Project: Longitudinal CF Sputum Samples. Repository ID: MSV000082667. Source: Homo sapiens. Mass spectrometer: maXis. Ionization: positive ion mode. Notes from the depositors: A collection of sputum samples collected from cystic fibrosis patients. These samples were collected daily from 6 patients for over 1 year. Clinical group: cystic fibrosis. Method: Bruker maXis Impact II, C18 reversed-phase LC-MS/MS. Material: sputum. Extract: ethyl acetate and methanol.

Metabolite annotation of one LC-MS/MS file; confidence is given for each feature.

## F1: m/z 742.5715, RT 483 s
184.072:100
185.075:4
265.250:3
601.521:6 "C39H69O4+"
603.531:26 "C39H71O4+"
604.538:12
605.549:28 "C39H73O4+"
742.573:4 "C42H81NO7P+ precursor"
-> ether phosphatidylcholine; PC O-34:3; C42H80NO7P; [M+H]+.

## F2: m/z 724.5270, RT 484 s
119.086:7 "C9H11+"
135.120:7
184.072:100
185.077:22
203.178:11 "C15H23+"
266.279:7
279.271:11
337.272:16 "C21H37O3+"
339.284:11
361.272:86 "C23H37O3+"
362.277:19
364.259:22 "C18H39NO4P+"
438.293:6
583.514:7
-> The ion is C41H75NO7P+. Likely class: Glycerophospholipids.

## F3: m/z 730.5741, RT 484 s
121.102:3
184.073:100
185.079:5
307.297:3
337.271:13 "C21H37O3+"
338.272:4
339.288:45 "C21H39O3+"
340.291:9
392.289:7 "C20H43NO4P+"
587.537:5 "C39H71O3+"
589.554:5 "C39H73O3+"
591.568:13 "C39H75O3+"
592.571:3
-> The ion is C41H81NO7P+. Likely class: Glycerophospholipids.

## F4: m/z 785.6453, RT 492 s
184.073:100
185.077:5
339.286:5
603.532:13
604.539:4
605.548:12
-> No confident match or formula.

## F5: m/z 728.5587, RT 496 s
125.001:4
146.982:5
184.074:100
185.078:4
279.267:3
307.298:4
337.272:22 "C21H37O3+"
339.288:40 "C21H39O3+"
340.291:8
362.278:5
392.291:6 "C20H43NO4P+"
393.292:4
587.538:7 "C39H71O3+"
589.550:6
-> The ion is C41H79NO7P+. Likely class: Glycerophospholipids.

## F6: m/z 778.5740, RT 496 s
184.072:100
185.075:14
186.076:6
203.178:4 "C15H23+"
307.293:3
361.274:10 "C23H37O3+"
362.278:3
387.288:11 "C25H39O3+"
388.289:5
389.305:16 "C25H41O3+"
591.541:3
776.655:3
-> The ion is C45H81NO7P+. Likely class: Glycerophospholipids.

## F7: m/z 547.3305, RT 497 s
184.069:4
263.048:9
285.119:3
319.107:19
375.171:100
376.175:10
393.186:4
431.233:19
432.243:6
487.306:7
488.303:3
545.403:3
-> Unknown.

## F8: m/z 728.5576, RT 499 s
109.100:5
184.073:100
337.275:18 "C21H37O3+"
338.279:3
339.288:35 "C21H39O3+"
340.290:6
361.272:8 "C23H37O3+"
362.276:5
392.290:6 "C20H43NO4P+"
587.537:4 "C39H71O3+"
589.554:5 "C39H73O3+"
-> The ion is C41H79NO7P+. Likely class: Glycerophospholipids.

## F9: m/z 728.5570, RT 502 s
184.073:100
307.300:5 "C21H39O+"
337.271:17 "C21H37O3+"
338.277:5
339.288:35 "C21H39O3+"
340.290:5
361.273:5 "C23H37O3+"
362.278:3
364.260:3
392.296:6 "C27H38NO+"
589.555:4 "C39H73O3+"
-> The ion is C41H79NO7P+. Likely class: Glycerophospholipids.

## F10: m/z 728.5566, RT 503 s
125.003:4
184.073:100
265.252:5 "C18H33O+"
307.297:5 "C21H39O+"
337.274:19 "C21H37O3+"
338.277:6
339.288:42 "C21H39O3+"
340.294:6
361.273:7 "C23H37O3+"
362.276:6
390.276:4
392.292:9
587.537:4
589.555:4 "C39H73O3+"
-> The ion is C41H79NO7P+. Likely class: Glycerophospholipids.

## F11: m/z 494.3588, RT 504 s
155.010:4 "C3H8O5P+"
322.345:100 "C22H44N+"
323.349:24
324.356:3
340.357:23 "C22H46NO+"
341.360:7
420.323:4 "C22H47NO4P+ (loss of C3H6O2)"
494.355:7 "C25H53NO6P+ precursor"
-> Lipid LPE O-20:1 (C25H52NO6P, [M+H]+), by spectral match. Double-bond position and branching are not determined. Class: ether lysophosphatidylethanolamine.

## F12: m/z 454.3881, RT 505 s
85.028:40 "C4H5O2+"
91.052:15
96.087:14
102.093:27
107.086:15 "C8H11+"
125.092:17
144.102:15 "C7H14NO2+"
151.093:16
221.124:17
293.299:18
297.276:27 "C19H37O2+"
354.346:21
395.313:17 "C24H43O4+ (loss of C3H9N)"
454.390:100 "C27H52NO4+ precursor"
-> Level 3: CAR 20:1 | C27H51NO4 | [M+H]+. The chain is known only by its carbons and double bonds.

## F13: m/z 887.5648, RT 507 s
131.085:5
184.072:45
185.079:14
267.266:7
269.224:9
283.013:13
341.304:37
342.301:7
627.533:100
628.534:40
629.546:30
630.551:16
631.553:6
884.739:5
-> Not annotated.

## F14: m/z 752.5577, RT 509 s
184.072:31
203.179:12 "C15H23+"
269.225:7 "C20H29+"
307.299:10 "C21H39O+"
361.273:100 "C23H37O3+"
362.276:29
363.289:8 "C23H39O3+"
387.288:7 "C25H39O3+"
389.303:15 "C25H41O3+"
390.279:7 "C27H36NO+"
392.291:24
393.292:8
611.538:11 "C41H71O3+"
613.553:11 "C41H73O3+"
-> The ion is C43H79NO7P+. Likely class: Glycerophospholipids.

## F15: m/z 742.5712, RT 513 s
184.073:100
185.075:3
603.532:23 "C39H71O4+"
604.537:8
605.549:14 "C39H73O4+"
-> Lipid: PC O-34:3 (C42H80NO7P, [M+H]+).

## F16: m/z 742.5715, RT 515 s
184.073:100
185.076:4
603.532:26 "C39H71O4+"
604.538:9
605.549:17 "C39H73O4+"
681.486:4
683.501:4
742.575:4 "C42H81NO7P+ precursor"
-> Ion C42H81NO7P+, likely [M+H]+ of C42H80NO7P; structure open. Likely class: Glycerophospholipids.

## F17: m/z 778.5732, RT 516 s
184.073:100
185.076:10
186.079:3
361.273:13 "C23H37O3+"
387.288:15 "C25H39O3+"
388.290:4
389.303:11 "C25H41O3+"
390.308:5
392.294:4
639.565:3
774.633:3
775.639:3
-> The ion is C45H81NO7P+. Likely class: Glycerophospholipids.

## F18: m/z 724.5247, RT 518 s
184.073:100
185.077:9
203.178:4 "C15H23+"
279.268:7 "C19H35O+"
337.274:17 "C21H37O3+"
339.289:10 "C21H39O3+"
361.273:45 "C23H37O3+"
362.274:9
364.261:15
365.261:4
583.504:4 "C39H67O3+"
587.534:4
721.588:5
724.533:4 "C41H75NO7P+ precursor"
-> The ion is C41H75NO7P+. Likely class: Glycerophospholipids.

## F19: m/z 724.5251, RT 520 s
133.100:6 "C10H13+"
184.073:100
185.077:16
186.079:4
266.284:5 "C18H36N+"
279.270:9
280.269:4
337.273:15 "C21H37O3+"
339.291:12 "C24H37N+•"
361.270:51 "C23H37O3+"
362.274:10
364.259:12 "C18H39NO4P+"
583.506:5 "C39H67O3+"
721.580:4
-> The ion is C41H75NO7P+. Likely class: Glycerophospholipids.

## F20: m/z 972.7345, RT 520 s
264.270:35
265.276:14
612.603:38
614.608:8
630.615:100 "C42H80NO2+"
631.624:46
632.626:22
648.614:7
699.200:6
746.505:7 "C39H72NO12+"
790.619:8
954.725:25 "C54H100NO12+ (loss of H2O)"
955.740:12
968.613:8
-> Ion C54H102NO13+, likely [M+H]+ of C54H101NO13; structure open. Likely class: Sphingolipids.

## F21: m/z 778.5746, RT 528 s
184.072:100
185.075:14
186.076:5
361.272:13 "C23H37O3+"
387.286:14 "C25H39O3+"
388.292:3
389.305:14 "C25H41O3+"
392.292:4
637.554:4
639.566:4 "C43H75O3+"
774.633:4
-> Ion C45H81NO7P+, likely [M+H]+ of C45H80NO7P; structure open. Likely class: Glycerophospholipids.

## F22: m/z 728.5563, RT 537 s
184.073:100
265.253:5 "C18H33O+"
307.296:7
337.273:50 "C21H37O3+"
338.279:9
339.289:90 "C21H39O3+"
340.289:14
361.270:11
362.276:7
365.264:6
390.277:5
392.289:15 "C24H40O4+•"
587.539:7 "C39H71O3+"
589.554:12 "C39H73O3+"
-> The ion is C41H79NO7P+. Likely class: Glycerophospholipids.

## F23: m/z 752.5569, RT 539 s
184.073:30
203.179:12 "C15H23+"
269.226:8 "C20H29+"
307.298:8 "C21H39O+"
337.272:7 "C21H37O3+"
361.273:100 "C23H37O3+"
362.276:31
363.284:10
387.288:5 "C25H39O3+"
389.303:7 "C25H41O3+"
390.279:6 "C27H36NO+"
392.291:22 "C20H43NO4P+"
611.540:8 "C41H71O3+"
613.552:11 "C41H73O3+"
-> The ion is C43H79NO7P+. Likely class: Glycerophospholipids.

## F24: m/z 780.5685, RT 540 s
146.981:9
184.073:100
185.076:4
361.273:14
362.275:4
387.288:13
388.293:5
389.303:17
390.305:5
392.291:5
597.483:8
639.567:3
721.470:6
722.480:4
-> Unassigned.

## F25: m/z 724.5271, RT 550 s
184.074:100
185.075:14
203.179:6 "C15H23+"
279.268:15 "C19H35O+"
307.297:4
337.271:20 "C21H37O3+"
339.287:22 "C21H39O3+"
361.272:41 "C23H37O3+"
362.275:16
364.258:16 "C18H39NO4P+"
583.507:7 "C39H67O3+"
587.533:5
721.588:4
724.524:6 "C41H75NO7P+ precursor"
-> The ion is C41H75NO7P+. Likely class: Glycerophospholipids.

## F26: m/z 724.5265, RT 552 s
97.066:6
119.085:5 "C9H11+"
131.087:4
184.073:100
185.075:23
186.077:4
203.178:7 "C15H23+"
337.274:25 "C21H37O3+"
339.286:21
361.274:53 "C23H37O3+"
362.276:14
364.261:14
365.263:8
724.526:5 "C41H75NO7P+ precursor"
-> The ion is C41H75NO7P+. Likely class: Glycerophospholipids.

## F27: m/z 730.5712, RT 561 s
184.073:100
307.299:4 "C21H39O+"
337.273:17 "C21H37O3+"
338.279:5 "C17H41NO3P+"
339.288:45 "C21H39O3+"
340.293:13
390.274:3
392.292:9
589.549:6
591.567:6 "C39H75O3+"
-> The ion is C41H81NO7P+. Likely class: Glycerophospholipids.

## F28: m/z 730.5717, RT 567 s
184.073:100
185.077:3
337.273:12 "C21H37O3+"
339.288:26 "C21H39O3+"
340.293:7
392.293:5
589.556:4
591.573:3
-> The ion is C41H81NO7P+. Likely class: Glycerophospholipids.

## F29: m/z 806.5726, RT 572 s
146.981:11
184.072:100
185.076:6
361.272:11 "C23H37O3+"
623.501:6
624.507:4
627.529:4
747.494:5 "C43H72O8P+ (loss of C3H9N)"
751.525:4
806.567:8 "C46H81NO8P+ precursor"
-> Ion C46H81NO8P+, likely [M+H]+ of C46H80NO8P; structure open. Likely class: Glycerophospholipids.

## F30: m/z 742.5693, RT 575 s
184.073:100
185.076:5
603.529:22 "C39H71O4+"
604.535:7
605.547:47 "C39H73O4+"
742.578:6 "C42H81NO7P+ precursor"
-> [M+H]+ of PC O-34:3, C42H80NO7P (rule-based lipid annotation). Sum composition; the individual chains are not resolved.

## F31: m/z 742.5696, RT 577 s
184.072:100
185.075:7
603.531:22 "C39H71O4+"
604.535:7
605.547:47 "C39H73O4+"
606.552:4
725.552:4
742.571:6 "C42H81NO7P+ precursor"
-> ether phosphatidylcholine; PC O-34:3; C42H80NO7P; [M+H]+. Only the total of carbons and double bonds is known.

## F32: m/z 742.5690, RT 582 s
184.073:100
603.534:22 "C39H71O4+"
604.536:8
605.550:34 "C39H73O4+"
606.545:3
742.566:7 "C42H81NO7P+ precursor"
-> [M+H]+ of PC O-34:3, C42H80NO7P (rule-based lipid annotation).

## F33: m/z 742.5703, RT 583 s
184.073:100
185.078:4
603.532:12 "C39H71O4+"
604.538:5
605.549:20 "C39H73O4+"
-> [M+H]+ of PC O-34:3, C42H80NO7P (rule-based lipid annotation). Only the total of carbons and double bonds is known.
